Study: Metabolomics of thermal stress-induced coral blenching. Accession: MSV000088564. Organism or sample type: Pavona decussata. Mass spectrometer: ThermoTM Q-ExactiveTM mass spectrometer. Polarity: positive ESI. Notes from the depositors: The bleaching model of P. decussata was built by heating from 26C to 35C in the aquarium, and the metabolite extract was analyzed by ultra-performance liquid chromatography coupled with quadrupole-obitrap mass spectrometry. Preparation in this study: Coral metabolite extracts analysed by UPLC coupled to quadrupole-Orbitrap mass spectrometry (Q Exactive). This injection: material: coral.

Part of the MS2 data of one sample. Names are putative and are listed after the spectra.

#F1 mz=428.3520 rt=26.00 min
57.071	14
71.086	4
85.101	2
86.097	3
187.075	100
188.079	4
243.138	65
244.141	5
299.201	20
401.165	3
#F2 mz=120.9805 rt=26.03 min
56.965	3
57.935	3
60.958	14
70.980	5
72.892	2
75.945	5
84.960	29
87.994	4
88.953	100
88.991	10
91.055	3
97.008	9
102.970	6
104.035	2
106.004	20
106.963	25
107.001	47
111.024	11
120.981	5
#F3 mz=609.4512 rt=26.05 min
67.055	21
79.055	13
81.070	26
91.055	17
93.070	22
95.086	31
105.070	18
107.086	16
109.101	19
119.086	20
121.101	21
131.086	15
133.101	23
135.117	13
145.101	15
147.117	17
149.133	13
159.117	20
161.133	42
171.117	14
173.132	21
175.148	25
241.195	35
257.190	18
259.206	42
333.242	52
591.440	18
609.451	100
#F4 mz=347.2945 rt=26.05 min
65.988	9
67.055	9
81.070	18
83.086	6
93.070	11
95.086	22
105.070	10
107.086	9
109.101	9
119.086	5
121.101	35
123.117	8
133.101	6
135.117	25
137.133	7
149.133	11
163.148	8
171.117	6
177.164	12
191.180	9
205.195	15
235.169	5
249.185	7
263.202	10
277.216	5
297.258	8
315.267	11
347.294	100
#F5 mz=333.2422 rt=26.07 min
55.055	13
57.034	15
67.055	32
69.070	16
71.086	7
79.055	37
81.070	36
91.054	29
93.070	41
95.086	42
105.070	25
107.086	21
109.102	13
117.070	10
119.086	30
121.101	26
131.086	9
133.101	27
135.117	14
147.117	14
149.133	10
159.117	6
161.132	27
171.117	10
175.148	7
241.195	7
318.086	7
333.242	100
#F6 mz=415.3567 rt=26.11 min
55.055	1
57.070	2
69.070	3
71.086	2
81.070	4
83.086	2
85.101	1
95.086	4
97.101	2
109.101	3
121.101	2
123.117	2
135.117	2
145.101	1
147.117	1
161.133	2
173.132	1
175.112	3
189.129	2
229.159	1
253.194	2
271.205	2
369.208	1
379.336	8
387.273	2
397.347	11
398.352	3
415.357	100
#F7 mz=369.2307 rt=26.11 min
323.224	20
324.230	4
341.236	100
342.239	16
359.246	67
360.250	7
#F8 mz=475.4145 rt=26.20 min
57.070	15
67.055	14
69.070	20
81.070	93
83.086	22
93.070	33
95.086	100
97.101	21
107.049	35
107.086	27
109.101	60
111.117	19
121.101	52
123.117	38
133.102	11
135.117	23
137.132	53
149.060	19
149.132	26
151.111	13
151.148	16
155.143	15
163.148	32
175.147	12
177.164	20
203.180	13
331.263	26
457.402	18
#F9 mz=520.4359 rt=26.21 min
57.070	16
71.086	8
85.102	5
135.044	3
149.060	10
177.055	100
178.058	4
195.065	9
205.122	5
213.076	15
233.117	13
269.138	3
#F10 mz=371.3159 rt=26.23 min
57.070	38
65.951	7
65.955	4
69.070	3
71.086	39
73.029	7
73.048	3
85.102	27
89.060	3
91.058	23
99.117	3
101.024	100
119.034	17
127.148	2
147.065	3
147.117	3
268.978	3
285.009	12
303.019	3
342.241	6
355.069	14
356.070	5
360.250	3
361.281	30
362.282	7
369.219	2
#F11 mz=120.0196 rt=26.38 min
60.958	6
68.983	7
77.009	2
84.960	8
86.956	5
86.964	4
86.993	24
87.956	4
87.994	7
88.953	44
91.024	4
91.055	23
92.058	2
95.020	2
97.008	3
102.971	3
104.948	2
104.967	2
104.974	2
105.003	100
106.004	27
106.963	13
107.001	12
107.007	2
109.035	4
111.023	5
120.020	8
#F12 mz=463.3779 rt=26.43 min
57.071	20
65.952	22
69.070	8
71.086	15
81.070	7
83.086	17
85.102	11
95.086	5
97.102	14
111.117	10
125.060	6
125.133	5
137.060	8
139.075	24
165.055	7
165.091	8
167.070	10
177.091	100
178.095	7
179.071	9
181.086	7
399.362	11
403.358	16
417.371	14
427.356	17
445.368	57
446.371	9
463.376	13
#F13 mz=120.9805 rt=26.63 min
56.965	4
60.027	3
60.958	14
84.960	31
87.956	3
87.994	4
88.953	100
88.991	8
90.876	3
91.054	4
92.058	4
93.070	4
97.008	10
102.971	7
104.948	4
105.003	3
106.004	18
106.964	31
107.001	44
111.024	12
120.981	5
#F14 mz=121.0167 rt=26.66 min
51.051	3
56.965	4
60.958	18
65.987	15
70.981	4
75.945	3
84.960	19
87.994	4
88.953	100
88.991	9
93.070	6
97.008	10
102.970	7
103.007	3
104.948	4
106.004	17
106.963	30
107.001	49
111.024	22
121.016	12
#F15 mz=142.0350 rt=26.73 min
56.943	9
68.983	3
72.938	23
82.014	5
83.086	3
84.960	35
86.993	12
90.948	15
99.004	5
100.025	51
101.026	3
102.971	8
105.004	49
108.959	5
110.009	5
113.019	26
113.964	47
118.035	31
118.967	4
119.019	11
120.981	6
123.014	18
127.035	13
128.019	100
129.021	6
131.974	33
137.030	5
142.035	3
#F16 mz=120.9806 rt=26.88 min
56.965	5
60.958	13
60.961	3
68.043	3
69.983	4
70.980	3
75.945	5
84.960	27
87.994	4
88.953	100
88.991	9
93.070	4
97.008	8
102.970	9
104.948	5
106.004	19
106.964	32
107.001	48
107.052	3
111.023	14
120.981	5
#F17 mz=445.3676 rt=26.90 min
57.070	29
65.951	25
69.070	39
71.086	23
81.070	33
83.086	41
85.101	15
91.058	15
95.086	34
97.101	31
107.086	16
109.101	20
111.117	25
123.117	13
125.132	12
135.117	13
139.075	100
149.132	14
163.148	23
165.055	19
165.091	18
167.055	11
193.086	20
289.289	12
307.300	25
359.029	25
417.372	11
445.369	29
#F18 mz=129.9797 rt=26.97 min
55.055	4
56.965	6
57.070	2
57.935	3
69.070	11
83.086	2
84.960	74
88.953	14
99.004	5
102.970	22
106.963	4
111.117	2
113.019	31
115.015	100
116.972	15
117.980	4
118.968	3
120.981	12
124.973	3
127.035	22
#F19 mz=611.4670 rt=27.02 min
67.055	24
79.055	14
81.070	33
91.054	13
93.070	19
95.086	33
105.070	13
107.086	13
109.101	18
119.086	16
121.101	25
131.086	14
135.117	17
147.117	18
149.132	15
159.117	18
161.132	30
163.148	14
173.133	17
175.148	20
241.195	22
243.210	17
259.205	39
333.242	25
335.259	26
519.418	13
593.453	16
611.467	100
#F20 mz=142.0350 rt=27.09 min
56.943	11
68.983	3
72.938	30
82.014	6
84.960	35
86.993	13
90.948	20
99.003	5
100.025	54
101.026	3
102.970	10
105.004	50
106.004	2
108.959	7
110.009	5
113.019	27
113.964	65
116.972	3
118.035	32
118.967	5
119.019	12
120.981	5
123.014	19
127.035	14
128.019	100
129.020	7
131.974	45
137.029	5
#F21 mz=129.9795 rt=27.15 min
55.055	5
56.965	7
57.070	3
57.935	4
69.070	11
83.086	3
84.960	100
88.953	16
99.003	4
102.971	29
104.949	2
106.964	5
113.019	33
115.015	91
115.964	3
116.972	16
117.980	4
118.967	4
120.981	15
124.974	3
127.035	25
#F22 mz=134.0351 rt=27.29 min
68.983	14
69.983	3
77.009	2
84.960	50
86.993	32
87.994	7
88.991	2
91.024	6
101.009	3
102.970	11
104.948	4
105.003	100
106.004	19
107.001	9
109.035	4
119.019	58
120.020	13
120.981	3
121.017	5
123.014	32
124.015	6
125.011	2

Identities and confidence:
F1 (428.3520): Ion C28H46NO2+, likely [M+NH4]+ of C28H42O2; structure open.
Peaks: 299.201: C20H27O2+; 243.138: C16H19O2+; 187.075: C12H11O2+; 57.071: C4H9+
Ranked candidates for C28H42O2 [M+NH4]+: 2,6-ditert-butyl-4-(3,5-ditert-butyl-4-hydroxyphenyl)phenol, CC(C)(C)c1cc(-c2cc(C(C)(C)C)c(O)c(C(C)(C)C)c2)cc(C(C)(C)C)c1O (23%); 2,4-ditert-butyl-6-(3,5-ditert-butyl-2-hydroxyphenyl)phenol, CC(C)(C)c1cc(-c2cc(C(C)(C)C)cc(C(C)(C)C)c2O)c(O)c(C(C)(C)C)c1 (11%); 2,4-ditert-butyl-1-(2,4-ditert-butylphenyl)peroxybenzene, CC(C)(C)c1ccc(OOc2ccc(C(C)(C)C)cc2C(C)(C)C)c(C(C)(C)C)c1 (7%); CC(C)(C)Oc1cc(-c2cc(OC(C)(C)C)cc(C(C)(C)C)c2)cc(C(C)(C)C)c1 (4%); other (55%)
F2 (120.9805): Not annotated.
F3 (609.4512): Tentative composition C39H61O5+.
Peaks: 609.451: C39H61O5+ (precursor); 591.440: C39H59O4+; 333.242: C21H33O3+; 259.206: C18H27O+; 257.190: C18H25O+; 241.195: C18H25+; 175.148: C13H19+; 173.132: C13H17+; 171.117: C13H15+; 161.133: C12H17+; 159.117: C12H15+; 149.133: C11H17+; 147.117: C11H15+; 145.101: C11H13+; 135.117: C10H15+; 133.101: C10H13+; 131.086: C10H11+; 121.101: C9H13+; 119.086: C9H11+; 109.101: C8H13+; 107.086: C8H11+; 105.070: C8H9+; 95.086: C7H11+; 93.070: C7H9+; 91.055: C7H7+; 81.070: C6H9+; 79.055: C6H7+; 67.055: C5H7+
F4 (347.2945): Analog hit: FA 22:4 | [M+H]+ | delta +14.0157 | +CH2. 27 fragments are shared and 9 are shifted. So [M+H]+ of C23H38O2. Probably one more CH2 (methylated form or homolog); the site is not known. Treat the relationship as a lead only.
Peaks: 347.294: C23H39O2+ (precursor); 297.258: C22H33+; 277.216: C18H29O2+; 263.202: C17H27O2+; 249.185: C16H25O2+; 235.169: C15H23O2+; 205.195: C15H25+; 191.180: C14H23+; 177.164: C13H21+; 171.117: C13H15+; 163.148: C12H19+; 149.133: C11H17+; 137.133: C10H17+; 135.117: C10H15+; 133.101: C10H13+; 123.117: C9H15+; 121.101: C9H13+; 119.086: C9H11+; 109.101: C8H13+; 107.086: C8H11+; 105.070: C8H9+; 95.086: C7H11+; 93.070: C7H9+; 83.086: C6H11+; 81.070: C6H9+
F5 (333.2422): The ion is C21H33O3+.
Peaks: 333.242: C21H33O3+ (precursor); 241.195: C18H25+; 175.148: C13H19+; 171.117: C13H15+; 161.132: C12H17+; 159.117: C12H15+; 149.133: C11H17+; 147.117: C11H15+; 135.117: C10H15+; 133.101: C10H13+; 131.086: C10H11+; 121.101: C9H13+; 119.086: C9H11+; 117.070: C9H9+; 109.102: C8H13+; 107.086: C8H11+; 105.070: C8H9+; 95.086: C7H11+; 93.070: C7H9+; 91.054: C7H7+; 81.070: C6H9+; 79.055: C6H7+; 71.086: C5H11+; 69.070: C5H9+; 67.055: C5H7+; 57.034: C3H5O+; 55.055: C4H7+
F6 (415.3567): Ion C28H47O2+, likely [M+H]+ of C28H46O2; structure open.
Peaks: 415.357: C28H47O2+ (precursor); 397.347: C28H45O+; 379.336: C28H43+; 229.159: C16H21O+; 189.129: C13H17O+; 175.112: C12H15O+; 173.132: C13H17+; 161.133: C12H17+; 147.117: C11H15+; 145.101: C11H13+; 135.117: C10H15+; 123.117: C9H15+; 121.101: C9H13+; 109.101: C8H13+; 97.101: C7H13+; 95.086: C7H11+; 85.101: C6H13+; 83.086: C6H11+; 81.070: C6H9+; 71.086: C5H11+; 69.070: C5H9+; 57.070: C4H9+; 55.055: C4H7+
Ranked candidates for C28H46O2 [M+H]+: CC(C)C(C)CCC(C)C1CCC2C3C(C=O)=C4CC(O)CCC4(C)C3CCC12C (4%); 7-Ketocampesterol, CC(C)C(C)CCC(C)C1CCC2C3C(=O)C=C4CC(O)CCC4(C)C3CCC12C (4%); CC(CCCC(C)(C)C)C1CCC2C3C(=O)C=C4CC(O)CCC4(C)C3CCC12C (3%); other (89%)
F7 (369.2307): Unknown.
F8 (475.4145): The ion is C31H55O3+.
Peaks: 331.263: C22H35O2+; 203.180: C15H23+; 177.164: C13H21+; 163.148: C12H19+; 155.143: C10H19O+; 151.148: C11H19+; 151.111: C10H15O+; 149.132: C11H17+; 149.060: C9H9O2+; 137.132: C10H17+; 135.117: C10H15+; 133.102: C10H13+; 123.117: C9H15+; 121.101: C9H13+; 111.117: C8H15+; 109.101: C8H13+; 107.086: C8H11+; 107.049: C7H7O+; 97.101: C7H13+; 95.086: C7H11+; 93.070: C7H9+; 83.086: C6H11+; 81.070: C6H9+; 69.070: C5H9+; 67.055: C5H7+; 57.070: C4H9+
F9 (520.4359): Ion C32H58NO4+, likely [M+NH4]+ of C32H54O4; structure open.
Peaks: 233.117: C14H17O3+; 205.122: C13H17O2+; 195.065: C10H11O4+; 177.055: C10H9O3+; 149.060: C9H9O2+; 85.102: C6H13+; 71.086: C5H11+; 57.070: C4H9+
F10 (371.3159): Ion C22H43O4+, likely [M+H]+ of C22H42O4; structure open.
Peaks: 119.034: C4H7O4+; 101.024: C4H5O3+; 85.102: C6H13+; 73.029: C3H5O2+; 71.086: C5H11+; 57.070: C4H9+
Ranked candidates for C22H42O4 [M+H]+: 4-octadecoxy-4-oxobutanoic acid, CCCCCCCCCCCCCCCCCCOC(=O)CCC(=O)O (14%); 1-O-ethyl 4-O-hexadecyl butanedioate, CCCCCCCCCCCCCCCCOC(=O)CCC(=O)OCC (7%); other (79%)
F11 (120.0196): Not annotated.
F12 (463.3779): The ion is C29H51O4+.
Peaks: 463.376: C29H51O4+ (precursor); 445.368: C29H49O3+; 403.358: C27H47O2+; 399.362: C28H47O+; 181.086: C10H13O3+; 179.071: C10H11O3+; 177.091: C11H13O2+; 167.070: C9H11O3+; 165.091: C10H13O2+; 165.055: C9H9O3+; 139.075: C8H11O2+; 137.060: C8H9O2+; 125.133: C9H17+; 125.060: C7H9O2+; 111.117: C8H15+; 97.102: C7H13+; 95.086: C7H11+; 85.102: C6H13+; 83.086: C6H11+; 81.070: C6H9+; 71.086: C5H11+; 69.070: C5H9+; 57.071: C4H9+
F13 (120.9805): No annotation.
F14 (121.0167): Not annotated.
F15 (142.0350): Unknown.
F16 (120.9806): No confident match or formula.
F17 (445.3676): The ion is C29H49O3+.
Peaks: 445.369: C29H49O3+ (precursor); 417.372: C28H49O2+; 307.300: C21H39O+; 289.289: C21H37+; 193.086: C11H13O3+; 165.091: C10H13O2+; 165.055: C9H9O3+; 163.148: C12H19+; 149.132: C11H17+; 139.075: C8H11O2+; 135.117: C10H15+; 125.132: C9H17+; 123.117: C9H15+; 111.117: C8H15+; 109.101: C8H13+; 107.086: C8H11+; 97.101: C7H13+; 95.086: C7H11+; 85.101: C6H13+; 83.086: C6H11+; 81.070: C6H9+; 71.086: C5H11+; 69.070: C5H9+; 57.070: C4H9+
F18 (129.9797): No annotation.
F19 (611.4670): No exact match. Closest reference: DG 36:6 ([M+H]+ 613.4827), shifted by -2.0157 (-H2). (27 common, 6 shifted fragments) Likely C39H62O5, observed as [M+H]+. The link is tentative.
Peaks: 611.467: C39H63O5+ (precursor); 335.259: C21H35O3+; 333.242: C21H33O3+; 259.205: C18H27O+; 175.148: C13H19+; 173.133: C13H17+; 163.148: C12H19+; 161.132: C12H17+; 159.117: C12H15+; 149.132: C11H17+; 147.117: C11H15+; 135.117: C10H15+; 131.086: C10H11+; 121.101: C9H13+; 119.086: C9H11+; 109.101: C8H13+; 107.086: C8H11+; 105.070: C8H9+; 95.086: C7H11+; 93.070: C7H9+; 91.054: C7H7+; 81.070: C6H9+; 79.055: C6H7+; 67.055: C5H7+
F20 (142.0350): No annotation.
F21 (129.9795): No confident match or formula.
F22 (134.0351): No annotation.
